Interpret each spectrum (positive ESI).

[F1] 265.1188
247.1324 | 726
205.1217 | 489
187.1116 | 397
161.0962 | 318 C11H13O+ (loss of C2H4N2O3)
135.0808 | 517 C9H11O+ (loss of C4H6N2O3)
133.1011 | 390 C10H13+ (loss of C3H4N2O4)
131.0853 | 375 C10H11+ (loss of C3H6N2O4)
123.0806 | 422 C8H11O+ (loss of C5H6N2O3)
121.1013 | 666 C9H13+ (loss of C4H4N2O4)
119.0856 | 422 C9H11+ (loss of C4H6N2O4)
109.1015 | 378 C8H13+ (loss of C5H4N2O4)
109.0650 | 402 C7H9O+ (loss of C6H8N2O3)
107.0857 | 681 C8H11+ (loss of C5H6N2O4)
105.0701 | 439 C8H9+ (loss of C5H8N2O4)
99.0444 | 759 C5H7O2+ (loss of C8H10N2O2)
95.0859 | 999 C7H11+ (loss of C6H6N2O4)
95.0497 | 503 C6H7O+ (loss of C7H10N2O3)
93.0702 | 737 C7H9+ (loss of C6H8N2O4)
91.0548 | 422 C7H7+ (loss of C6H10N2O4)
85.0653 | 485 C5H9O+ (loss of C8H8N2O3)
83.0861 | 348 C6H11+ (loss of C7H6N2O4)
81.0704 | 952 C6H9+ (loss of C7H8N2O4)
79.0548 | 384 C6H7+ (loss of C7H10N2O4)
71.0496 | 396 C4H7O+ (loss of C9H10N2O3)
69.0706 | 473 C5H9+ (loss of C8H8N2O4)
67.0549 | 470 C5H7+ (loss of C8H10N2O4)
57.0706 | 333 C4H9+
55.0550 | 509 C4H7+
What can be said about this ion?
Composition C13H17N2O4+; not identified further. tR 7.1 min.

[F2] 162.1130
162.1125 | 999 C7H16NO3+ precursor
160.0877 | 76
147.0790 | 127
145.0763 | 104
138.9925 | 390
135.0917 | 201
134.0720 | 44
122.0839 | 213
122.0587 | 57
121.0760 | 305
103.0393 | 642 C4H7O3+ (loss of C3H9N)
102.0916 | 140 C5H12NO+ (loss of C2H4O2)
94.0654 | 135 C6H8N+ (loss of CH8O3)
85.0288 | 218 C4H5O2+ (loss of C3H11NO)
80.0499 | 59 C5H6N+ (loss of C2H10O3)
79.9561 | 44
73.0291 | 62 C3H5O2+ (loss of C4H11NO)
60.0815 | 416 C3H10N+ (loss of C4H6O3)
Which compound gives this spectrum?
Composition C7H16NO3+; not identified further. tR 12.1 min.

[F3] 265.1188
247.2412 | 620
247.1685 | 358
247.1329 | 750
207.1012 | 361 C12H15O3+ (loss of CH2N2O)
205.1224 | 554
187.1120 | 345
161.0961 | 346 C11H13O+ (loss of C2H4N2O3)
135.0804 | 364 C9H11O+ (loss of C4H6N2O3)
121.1014 | 610 C9H13+ (loss of C4H4N2O4)
119.0858 | 399 C9H11+ (loss of C4H6N2O4)
109.1013 | 465 C8H13+ (loss of C5H4N2O4)
109.0649 | 459 C7H9O+ (loss of C6H8N2O3)
107.0859 | 673 C8H11+ (loss of C5H6N2O4)
99.0444 | 788 C5H7O2+ (loss of C8H10N2O2)
95.0859 | 926 C7H11+ (loss of C6H6N2O4)
95.0494 | 470 C6H7O+ (loss of C7H10N2O3)
93.0704 | 879 C7H9+ (loss of C6H8N2O4)
91.0548 | 387 C7H7+ (loss of C6H10N2O4)
85.0652 | 472 C5H9O+ (loss of C8H8N2O3)
83.0860 | 414 C6H11+ (loss of C7H6N2O4)
81.0704 | 999 C6H9+ (loss of C7H8N2O4)
79.0547 | 480 C6H7+ (loss of C7H10N2O4)
71.0861 | 359 C5H11+ (loss of C8H6N2O4)
71.0497 | 350 C4H7O+ (loss of C9H10N2O3)
69.0705 | 624 C5H9+ (loss of C8H8N2O4)
67.0548 | 668 C5H7+ (loss of C8H10N2O4)
57.0707 | 358 C4H9+
55.0550 | 738 C4H7+
Annotation?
Composition C13H17N2O4+; not identified further. tR 7.1 min.

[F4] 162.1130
162.1129 | 999 C7H16NO3+ precursor
147.0784 | 81
145.0755 | 56
135.0918 | 115
134.0712 | 60
122.0838 | 173
122.0669 | 55
122.0590 | 51
121.1002 | 45
121.0758 | 247
121.0638 | 60
120.0561 | 58
116.0708 | 68 C5H10NO2+ (loss of C2H6O)
103.0392 | 391 C4H7O3+ (loss of C3H9N)
102.0918 | 118 C5H12NO+ (loss of C2H4O2)
94.0655 | 83 C6H8N+ (loss of CH8O3)
93.0450 | 39
85.0288 | 118 C4H5O2+ (loss of C3H11NO)
73.0289 | 66 C3H5O2+ (loss of C4H11NO)
60.0815 | 297 C3H10N+ (loss of C4H6O3)
Best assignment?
Composition C7H16NO3+; not identified further. tR 12.1 min.

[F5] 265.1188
247.1693 | 342
247.1321 | 569
207.1005 | 317 C12H15O3+ (loss of CH2N2O)
205.1221 | 428
145.1011 | 337 C11H13+ (loss of C2H4N2O4)
135.0804 | 402 C9H11O+ (loss of C4H6N2O3)
133.1011 | 337 C10H13+ (loss of C3H4N2O4)
123.0808 | 397 C8H11O+ (loss of C5H6N2O3)
121.1010 | 541 C9H13+ (loss of C4H4N2O4)
119.0856 | 518 C9H11+ (loss of C4H6N2O4)
109.1014 | 452 C8H13+ (loss of C5H4N2O4)
109.0651 | 470 C7H9O+ (loss of C6H8N2O3)
107.0858 | 527 C8H11+ (loss of C5H6N2O4)
105.0702 | 459 C8H9+ (loss of C5H8N2O4)
99.0444 | 724 C5H7O2+ (loss of C8H10N2O2)
97.0652 | 332 C6H9O+ (loss of C7H8N2O3)
95.0858 | 809 C7H11+ (loss of C6H6N2O4)
95.0494 | 553 C6H7O+ (loss of C7H10N2O3)
93.0703 | 761 C7H9+ (loss of C6H8N2O4)
91.0546 | 423 C7H7+ (loss of C6H10N2O4)
85.0652 | 485 C5H9O+ (loss of C8H8N2O3)
81.0704 | 999 C6H9+ (loss of C7H8N2O4)
79.0548 | 466 C6H7+ (loss of C7H10N2O4)
71.0861 | 319 C5H11+ (loss of C8H6N2O4)
69.0705 | 484 C5H9+ (loss of C8H8N2O4)
67.0548 | 680 C5H7+ (loss of C8H10N2O4)
57.0706 | 410 C4H9+
55.0550 | 473 C4H7+
Best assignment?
Composition C13H17N2O4+; not identified further. tR 6.6 min.

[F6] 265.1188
247.1687 | 425
247.1330 | 563
205.1224 | 511
161.0958 | 312 C11H13O+ (loss of C2H4N2O3)
149.0958 | 347 C10H13O+ (loss of C3H4N2O3)
145.1010 | 316 C11H13+ (loss of C2H4N2O4)
135.1170 | 315 C10H15+ (loss of C3H2N2O4)
135.0802 | 377 C9H11O+ (loss of C4H6N2O3)
123.0804 | 383 C8H11O+ (loss of C5H6N2O3)
121.1011 | 485 C9H13+ (loss of C4H4N2O4)
119.0857 | 451 C9H11+ (loss of C4H6N2O4)
109.0650 | 380 C7H9O+ (loss of C6H8N2O3)
107.0857 | 529 C8H11+ (loss of C5H6N2O4)
105.0704 | 470 C8H9+ (loss of C5H8N2O4)
99.0444 | 670 C5H7O2+ (loss of C8H10N2O2)
97.0650 | 356 C6H9O+ (loss of C7H8N2O3)
95.0859 | 910 C7H11+ (loss of C6H6N2O4)
95.0494 | 476 C6H7O+ (loss of C7H10N2O3)
93.0702 | 924 C7H9+ (loss of C6H8N2O4)
91.0545 | 419 C7H7+ (loss of C6H10N2O4)
85.0652 | 541 C5H9O+ (loss of C8H8N2O3)
81.0703 | 999 C6H9+ (loss of C7H8N2O4)
79.0546 | 422 C6H7+ (loss of C7H10N2O4)
71.0497 | 371 C4H7O+ (loss of C9H10N2O3)
69.0705 | 383 C5H9+ (loss of C8H8N2O4)
67.0548 | 662 C5H7+ (loss of C8H10N2O4)
57.0707 | 344 C4H9+
55.0549 | 483 C4H7+
Best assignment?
Composition C13H17N2O4+; not identified further. tR 6.5 min.

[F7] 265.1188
247.1318 | 714
229.1223 | 308
205.1220 | 385
187.1119 | 370
159.1166 | 359 C12H15+ (loss of CH2N2O4)
151.1113 | 560 C10H15O+ (loss of C3H2N2O3)
135.1169 | 351 C10H15+ (loss of C3H2N2O4)
135.0807 | 375 C9H11O+ (loss of C4H6N2O3)
121.1010 | 590 C9H13+ (loss of C4H4N2O4)
119.0856 | 453 C9H11+ (loss of C4H6N2O4)
109.1014 | 396 C8H13+ (loss of C5H4N2O4)
109.0651 | 549 C7H9O+ (loss of C6H8N2O3)
107.0857 | 502 C8H11+ (loss of C5H6N2O4)
105.0704 | 413 C8H9+ (loss of C5H8N2O4)
99.0443 | 744 C5H7O2+ (loss of C8H10N2O2)
97.0652 | 321 C6H9O+ (loss of C7H8N2O3)
95.0859 | 905 C7H11+ (loss of C6H6N2O4)
95.0494 | 568 C6H7O+ (loss of C7H10N2O3)
93.0702 | 999 C7H9+ (loss of C6H8N2O4)
91.0545 | 401 C7H7+ (loss of C6H10N2O4)
85.0654 | 419 C5H9O+ (loss of C8H8N2O3)
81.0704 | 950 C6H9+ (loss of C7H8N2O4)
79.0547 | 401 C6H7+ (loss of C7H10N2O4)
71.0863 | 345 C5H11+ (loss of C8H6N2O4)
69.0705 | 456 C5H9+ (loss of C8H8N2O4)
67.0548 | 603 C5H7+ (loss of C8H10N2O4)
57.0705 | 406 C4H9+
55.0549 | 573 C4H7+
What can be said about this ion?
Composition C13H17N2O4+; not identified further. tR 6.9 min.

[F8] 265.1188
247.1684 | 453
247.1329 | 679
207.1016 | 306 C12H15O3+ (loss of CH2N2O)
205.1224 | 470
187.1118 | 290
145.1012 | 327 C11H13+ (loss of C2H4N2O4)
135.0809 | 405 C9H11O+ (loss of C4H6N2O3)
123.0807 | 317 C8H11O+ (loss of C5H6N2O3)
121.1012 | 484 C9H13+ (loss of C4H4N2O4)
121.0648 | 302 C8H9O+ (loss of C5H8N2O3)
119.0859 | 433 C9H11+ (loss of C4H6N2O4)
109.1014 | 404 C8H13+ (loss of C5H4N2O4)
109.0653 | 578 C7H9O+ (loss of C6H8N2O3)
107.0859 | 630 C8H11+ (loss of C5H6N2O4)
105.0701 | 431 C8H9+ (loss of C5H8N2O4)
99.0444 | 752 C5H7O2+ (loss of C8H10N2O2)
97.0653 | 351 C6H9O+ (loss of C7H8N2O3)
95.0859 | 985 C7H11+ (loss of C6H6N2O4)
95.0495 | 424 C6H7O+ (loss of C7H10N2O3)
93.0703 | 999 C7H9+ (loss of C6H8N2O4)
85.0653 | 424 C5H9O+ (loss of C8H8N2O3)
83.0862 | 318 C6H11+ (loss of C7H6N2O4)
83.0496 | 290 C5H7O+ (loss of C8H10N2O3)
81.0704 | 997 C6H9+ (loss of C7H8N2O4)
79.0547 | 430 C6H7+ (loss of C7H10N2O4)
69.0706 | 441 C5H9+ (loss of C8H8N2O4)
67.0549 | 660 C5H7+ (loss of C8H10N2O4)
55.0549 | 513 C4H7+
Best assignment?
Composition C13H17N2O4+; not identified further. tR 6.6 min.

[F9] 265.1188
247.1670 | 340
247.1326 | 586
205.1223 | 581
161.0960 | 345 C11H13O+ (loss of C2H4N2O3)
159.1168 | 346 C12H15+ (loss of CH2N2O4)
147.0809 | 357 C10H11O+ (loss of C3H6N2O3)
135.0804 | 539 C9H11O+ (loss of C4H6N2O3)
131.0853 | 409 C10H11+ (loss of C3H6N2O4)
123.0807 | 529 C8H11O+ (loss of C5H6N2O3)
121.1014 | 598 C9H13+ (loss of C4H4N2O4)
119.0856 | 392 C9H11+ (loss of C4H6N2O4)
109.1015 | 517 C8H13+ (loss of C5H4N2O4)
109.0649 | 497 C7H9O+ (loss of C6H8N2O3)
107.0858 | 781 C8H11+ (loss of C5H6N2O4)
105.0700 | 543 C8H9+ (loss of C5H8N2O4)
99.0443 | 803 C5H7O2+ (loss of C8H10N2O2)
97.0651 | 363 C6H9O+ (loss of C7H8N2O3)
95.0858 | 941 C7H11+ (loss of C6H6N2O4)
95.0494 | 571 C6H7O+ (loss of C7H10N2O3)
93.0702 | 999 C7H9+ (loss of C6H8N2O4)
91.0545 | 372 C7H7+ (loss of C6H10N2O4)
85.0651 | 496 C5H9O+ (loss of C8H8N2O3)
81.0703 | 997 C6H9+ (loss of C7H8N2O4)
79.0546 | 510 C6H7+ (loss of C7H10N2O4)
69.0704 | 510 C5H9+ (loss of C8H8N2O4)
67.0549 | 676 C5H7+ (loss of C8H10N2O4)
57.0706 | 361 C4H9+
55.0549 | 479 C4H7+
Identity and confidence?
Composition C13H17N2O4+; not identified further. tR 6.6 min.

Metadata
Source given for the study: chemicals
Instrument: Q Exactive Plus
Dose: 0.05 uM
Setting: Metal surface
Time: 10080 min
Material: cyclobenzaprine
Dataset: Swabbing Project Massive Documents data
Accession: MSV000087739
